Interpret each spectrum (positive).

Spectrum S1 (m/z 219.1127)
120.0809[999] = C8H10N+ (C4H5NO2 lost)
146.0963[119] = C10H12N+ (C2H3NO2 lost)
219.1126[101] = C12H15N2O2+ (precursor)
191.1177[73] = C11H15N2O+ (CO lost)
72.0449[55] = C3H6NO+
174.0912[50] = C11H12NO+ (CH3NO lost)
128.0581[40]
91.0547[26]
Call: Composition C12H15N2O2+; not identified further. Confidence 1.00. Retention 2.0 min.
Possible structures for C12H14N2O2 [M+H]+ (probability): Cyclo(L-Phe-Ala), CC1NC(=O)C(Cc2ccccc2)NC1=O (0.46) | none of these (0.54)

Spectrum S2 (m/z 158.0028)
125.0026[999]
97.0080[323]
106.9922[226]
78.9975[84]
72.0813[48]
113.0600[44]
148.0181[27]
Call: No annotation. Retention 1.9 min.

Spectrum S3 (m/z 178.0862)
160.0755[999] = C10H10NO+ (H2O lost)
178.0858[467] = C10H12NO2+ (precursor)
132.0806[414] = C9H10N+ (CH2O2 lost)
132.0443[255] = C8H6NO+ (C2H6O lost)
88.0218[149]
118.0654[83] = C8H8N+ (C2H4O2 lost)
142.0650[65] = C10H8N+ (2 H2O lost)
119.0493[56] = C8H7O+ (C2H5NO lost)
150.0916[54] = C9H12NO+ (CO lost)
120.0805[37]
168.2164[34]
91.0546[32]
72.0307[31]
53.0360[31]
94.0138[27]
89.9097[25]
52.8975[22]
Call: C10H12NO2+; most likely C10H11NO2 as [M+H]+. No structure assigned. Confidence 0.88. Retention 1.8 min.
Possible structures for C10H11NO2 [M+H]+ (probability): 3-(2-hydroxyethyl)-1,3-dihydroindol-2-one, O=C1Nc2ccccc2C1CCO (0.09) | 3-hydroxy-1,3,4,5-tetrahydro-1-benzazepin-2-one, O=C1Nc2ccccc2CCC1O (0.08) | 3a-Hydroxyfuroindoline, OC12CCOC1Nc1ccccc12 (0.04) | CC1c2ccccc2NC(=O)C1O (in silico) (0.03) | none of these (0.76)

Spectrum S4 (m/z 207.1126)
179.1178[999] = C10H15N2O+ (CO lost)
207.1130[450] = C11H15N2O2+ (precursor)
82.0657[171] = C5H8N+
151.1230[76] = C9H15N2+ (C2O2 lost)
74.0969[34]
Call: Composition C11H15N2O2+; not identified further. Confidence 0.99. Retention 2.0 min.
Possible structures for C11H16N2O3 [M+H-H2O]+ (probability): O=C(O)C1CCCN1C(=O)C1=NCCCC1 (in silico) (0.13) | none of these (0.87)

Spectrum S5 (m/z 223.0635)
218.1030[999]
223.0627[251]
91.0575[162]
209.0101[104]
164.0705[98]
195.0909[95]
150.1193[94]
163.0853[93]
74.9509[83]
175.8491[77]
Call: Not annotated. Retention 1.9 min.

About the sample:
Organism: Escherichia coli
Acquired on: Q Exactive HF
Preparation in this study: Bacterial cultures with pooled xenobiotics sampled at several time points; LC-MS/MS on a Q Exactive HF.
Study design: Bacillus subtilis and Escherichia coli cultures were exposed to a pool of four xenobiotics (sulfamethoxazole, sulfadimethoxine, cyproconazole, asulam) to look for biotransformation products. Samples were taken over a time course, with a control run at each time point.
Method: Q Exactive HF
Time: time point 1
Title: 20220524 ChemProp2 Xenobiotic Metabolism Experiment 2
